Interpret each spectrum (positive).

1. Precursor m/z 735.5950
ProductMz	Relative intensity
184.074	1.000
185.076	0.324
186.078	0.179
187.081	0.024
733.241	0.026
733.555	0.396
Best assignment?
No annotation. It comes off at 6.1 min.

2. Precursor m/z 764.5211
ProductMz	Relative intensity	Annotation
184.074	0.046
337.274	0.104	C21H37O3+
623.500	1.000
706.535	0.069
756.553	0.048
764.521	0.618	precursor
Identity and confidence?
Fragments are those of a phosphatidylethanolamine. Mass fits PE 38:6, C43H74NO8P, as [M+H]+. It comes off at 6.0 min.

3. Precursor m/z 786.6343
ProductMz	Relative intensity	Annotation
86.099	0.020
184.073	1.000	C5H15NO4P+
185.076	0.401
186.078	0.179
770.564	0.035
778.565	0.057
784.103	0.097
Best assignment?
Precursor ion composition C45H89NO7P+; no structure assigned. It comes off at 6.4 min.

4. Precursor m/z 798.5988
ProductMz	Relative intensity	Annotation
184.073	1.000	C5H15NO4P+
524.373	0.036
786.600	0.337
798.597	0.312	precursor
Identity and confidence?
Ion formula C45H85NO8P+; adduct and structure open. It comes off at 6.8 min.

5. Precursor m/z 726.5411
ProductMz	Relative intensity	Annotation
337.273	0.433	C21H37O3+
339.288	0.064	C21H39O3+
388.260	0.033	C20H39NO4P+
390.276	0.240	C20H41NO4P+
460.278	0.035
577.518	0.553	C37H69O4+
585.522	0.165	C39H69O3+
708.532	0.020
718.537	0.151
726.540	1.000	precursor
Annotation?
Ion formula C41H77NO7P+; adduct and structure open. It comes off at 6.8 min.

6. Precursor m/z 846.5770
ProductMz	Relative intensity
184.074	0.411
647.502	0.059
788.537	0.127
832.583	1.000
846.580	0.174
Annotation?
No annotation. It comes off at 6.0 min.

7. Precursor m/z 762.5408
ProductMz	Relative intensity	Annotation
184.072	0.068	C5H15NO4P+
185.076	0.016
280.299	0.013
378.276	0.167	C19H41NO4P+
385.273	0.368
508.280	0.022	C27H43NO6P+
621.522	0.093
651.531	0.205	C43H71O4+
744.530	0.015	C44H75NO6P+ (H2O lost)
762.549	1.000	precursor
Annotation?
Precursor ion composition C44H77NO7P+; no structure assigned. It comes off at 6.9 min.

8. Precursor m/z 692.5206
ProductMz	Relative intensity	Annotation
279.265	0.022
445.364	0.023
484.280	0.086
551.500	1.000	C35H67O4+
571.460	0.020
577.512	0.063
583.506	0.285
589.517	0.490
692.521	0.412	precursor
Best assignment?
Fragments are those of a phosphatidylethanolamine. Mass fits PE 32:0, C37H74NO8P, as [M+H]+. It comes off at 6.7 min.

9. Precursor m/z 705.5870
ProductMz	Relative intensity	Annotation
184.074	0.426	C5H15NO4P+
599.500	0.023
629.549	0.165
696.495	0.012
705.589	1.000	precursor
Which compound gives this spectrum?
Lipid: SM 34:0;O2 (C39H81N2O6P, [M+H]+). Only the total of carbons and double bonds is known. It comes off at 6.1 min.

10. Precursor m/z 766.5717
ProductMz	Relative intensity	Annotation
86.098	0.014
125.000	0.013
184.072	0.466	C5H15NO4P+
339.289	0.026	C21H39O3+
480.342	0.037	C24H51NO6P+
526.327	0.078	C28H49NO6P+
625.516	0.294
764.149	0.065
766.570	1.000	precursor
What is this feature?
ether phosphatidylcholine; PC O-36:5; C44H80NO7P; [M+H]+. Only the total of carbons and double bonds is known. It comes off at 6.5 min.

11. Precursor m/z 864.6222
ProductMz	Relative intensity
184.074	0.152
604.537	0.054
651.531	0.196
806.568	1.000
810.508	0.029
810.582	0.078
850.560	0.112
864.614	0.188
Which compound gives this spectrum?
No annotation. It comes off at 5.9 min.

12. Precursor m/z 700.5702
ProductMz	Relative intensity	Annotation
252.271	0.062
264.269	0.548	C18H34N+
282.278	0.039
490.500	0.044	C33H64NO+
502.498	0.174	C34H64NO+
520.505	0.506	C34H66NO2+
538.517	0.055	C34H68NO3+
682.561	1.000	C40H76NO7+ (H2O lost)
682.605	0.090
700.570	0.410	precursor
Best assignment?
Fragments are those of a hexosylceramide. Mass fits HexCer 18:1;O2/16:0, C40H77NO8, as [M+H]+. It comes off at 6.1 min.

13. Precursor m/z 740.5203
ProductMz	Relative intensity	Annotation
313.273	0.141	C19H37O3+
577.508	0.090
599.500	1.000	C39H67O4+
718.527	0.035
740.519	0.552	precursor
Which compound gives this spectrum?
Lipid: PE 36:4 (C41H74NO8P, [M+H]+). It comes off at 6.4 min.

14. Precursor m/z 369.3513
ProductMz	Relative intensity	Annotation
95.087	0.028
135.117	0.048	C10H15+
147.117	0.106	C11H15+
149.133	0.039	C11H17+
161.133	0.102	C12H17+
175.148	0.052	C13H19+
215.179	0.036	C16H23+
243.210	0.040	C18H27+
259.243	0.033	C19H31+
369.352	1.000	precursor
Which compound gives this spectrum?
Ion formula C27H45+; adduct and structure open. It comes off at 6.0 min.

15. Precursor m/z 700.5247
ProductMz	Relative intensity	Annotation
311.257	0.059	C19H35O3+
313.273	0.127	C19H37O3+
337.272	0.450	C21H37O3+
364.260	0.196	C18H39NO4P+
388.259	0.067	C20H39NO4P+
390.276	0.038	C20H41NO4P+
460.279	0.028	C23H43NO6P+
559.505	0.151	C37H67O3+
633.521	0.091	C36H74O6P+ (C3HNO lost)
700.524	1.000	precursor
Which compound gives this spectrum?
Ion formula C39H75NO7P+; adduct and structure open. Class: Glycerophospholipids. It comes off at 6.7 min.

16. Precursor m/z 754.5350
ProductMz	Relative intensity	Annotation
266.285	0.063	C18H36N+
364.260	0.245	C18H39NO4P+
385.273	1.000	C25H37O3+
570.520	0.265
571.521	0.082
607.513	0.081
613.517	0.496	C40H69O4+
694.509	0.379
695.509	0.083
754.535	0.707	precursor
Which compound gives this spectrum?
phosphatidylethanolamine; PE 37:4; C42H76NO8P; [M+H]+. It comes off at 6.5 min.

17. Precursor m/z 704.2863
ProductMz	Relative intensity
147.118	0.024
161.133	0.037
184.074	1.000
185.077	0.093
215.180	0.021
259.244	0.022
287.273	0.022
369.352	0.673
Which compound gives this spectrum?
No annotation. It comes off at 6.0 min.

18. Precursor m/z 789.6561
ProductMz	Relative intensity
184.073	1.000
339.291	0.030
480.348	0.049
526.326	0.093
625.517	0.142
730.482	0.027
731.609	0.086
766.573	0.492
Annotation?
Unknown. It comes off at 6.5 min.

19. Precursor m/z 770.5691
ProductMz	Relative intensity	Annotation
184.074	1.000	C5H15NO4P+
758.568	0.362
770.564	0.304	precursor
Best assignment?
Ion formula C43H81NO8P+; adduct and structure open. It comes off at 6.4 min.

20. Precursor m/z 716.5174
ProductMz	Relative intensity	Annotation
184.074	0.035
549.484	0.242	C35H65O4+
575.501	1.000	C37H67O4+
690.529	0.286
716.519	0.480	precursor
Annotation?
Level 3: PE 34:2 | C39H74NO8P | [M+H]+. Sum composition; the individual chains are not resolved. It comes off at 6.3 min.

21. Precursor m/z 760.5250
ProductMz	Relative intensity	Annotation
184.073	1.000	C5H15NO4P+
185.076	0.266
186.077	0.097
385.273	0.033
758.171	0.049
Best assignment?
Lipid: PC O-36:8 (C44H74NO7P, [M+H]+). It comes off at 6.4 min.

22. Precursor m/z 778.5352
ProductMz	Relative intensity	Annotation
292.298	0.088	C20H38N+
385.273	0.634
386.276	0.034
387.279	0.046
388.282	0.036
390.276	0.239	C20H41NO4P+
633.523	0.089
637.517	0.872
774.547	0.106
778.542	1.000	precursor
Best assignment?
Fragments are those of a phosphatidylethanolamine. Mass fits PE 39:6, C44H76NO8P, as [M+H]+. It comes off at 6.6 min.

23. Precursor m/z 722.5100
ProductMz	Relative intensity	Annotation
184.073	0.025	C5H15NO4P+
359.257	0.399	C23H35O3+
364.260	0.215	C18H39NO4P+
482.265	0.032	C25H41NO6P+
581.492	0.123	C39H65O3+
605.545	0.104
623.499	0.158
655.564	0.106
704.495	0.016
722.510	1.000	precursor
Annotation?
Ion formula C41H73NO7P+; adduct and structure open. It comes off at 6.3 min.

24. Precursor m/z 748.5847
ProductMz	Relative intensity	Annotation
184.073	0.348	C5H15NO4P+
364.259	0.017
385.271	0.041	C18H42O6P+
604.535	0.039
607.506	0.009
726.537	0.013
727.538	0.052
745.555	0.012
745.619	0.374
748.581	1.000	precursor
Best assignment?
Fragments are those of a phosphatidylcholine. Mass fits PC 33:0, C41H82NO8P, as [M+H]+. Only the total of carbons and double bonds is known. It comes off at 6.8 min.

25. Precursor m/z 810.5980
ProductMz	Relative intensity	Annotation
86.098	0.011
125.000	0.010
184.072	0.369	C9H12O4+•
524.368	0.021	C26H55NO7P+
526.327	0.009
790.608	0.011
808.034	0.059
810.594	1.000	precursor
Annotation?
phosphatidylcholine; PC 38:4; C46H84NO8P; [M+H]+. Sum composition; the individual chains are not resolved. It comes off at 6.9 min.

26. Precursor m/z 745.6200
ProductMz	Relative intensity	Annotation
184.073	0.413	C5H15NO4P+
337.273	0.080	C21H37O3+
338.276	0.069
390.275	0.037	C20H41NO4P+
391.280	0.032
586.526	0.046
604.534	0.077
726.539	0.067
727.543	0.274
745.618	1.000	precursor
Best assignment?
[M+H]+ of SM 37:1;O2, C42H85N2O6P (rule-based lipid annotation). Sum composition; the individual chains are not resolved. It comes off at 6.8 min.

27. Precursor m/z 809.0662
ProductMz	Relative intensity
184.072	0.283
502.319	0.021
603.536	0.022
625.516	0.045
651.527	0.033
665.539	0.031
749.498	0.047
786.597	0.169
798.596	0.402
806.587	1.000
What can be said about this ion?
Not annotated. It comes off at 6.8 min.

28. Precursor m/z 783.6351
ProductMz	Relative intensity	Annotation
184.073	1.000	C5H15NO4P+
185.076	0.123
385.273	0.077	C25H37O3+
578.518	0.029
600.502	0.088
642.542	0.047
724.493	0.127
761.586	0.055
762.589	0.444
781.104	0.042
What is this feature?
[M+H]+ of SM 40:3;O2, C45H87N2O6P (rule-based lipid annotation). Sum composition; the individual chains are not resolved. It comes off at 6.7 min.

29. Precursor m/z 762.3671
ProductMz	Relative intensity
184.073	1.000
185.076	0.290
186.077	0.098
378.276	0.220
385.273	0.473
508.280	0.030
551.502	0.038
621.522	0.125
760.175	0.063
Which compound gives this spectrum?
Unassigned. It comes off at 6.7 min.

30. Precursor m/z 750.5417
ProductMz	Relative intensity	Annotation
184.072	0.034	C5H15NO4P+
361.273	0.314	C23H37O3+
364.260	0.080	C18H39NO4P+
387.288	0.209	C25H39O3+
390.276	0.207	C20H41NO4P+
484.277	0.033
609.521	0.171
745.619	0.032
748.582	0.171
750.539	1.000	precursor
Which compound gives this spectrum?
Ion formula C43H77NO7P+; adduct and structure open. It comes off at 6.8 min.

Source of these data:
Sample origin: Rattus norvegicus
Preparation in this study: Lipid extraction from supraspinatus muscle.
Study design: Rats received bilateral rotator cuff tears of the supraspinatus muscle. Muscle lipidomes were profiled at 0, 10, 30 and 60 days after surgery to follow changes over time.
This injection: health: rotator cuff tear; time: 60 days after surgery; material: supraspinatus muscle; setting: right shoulder
Project: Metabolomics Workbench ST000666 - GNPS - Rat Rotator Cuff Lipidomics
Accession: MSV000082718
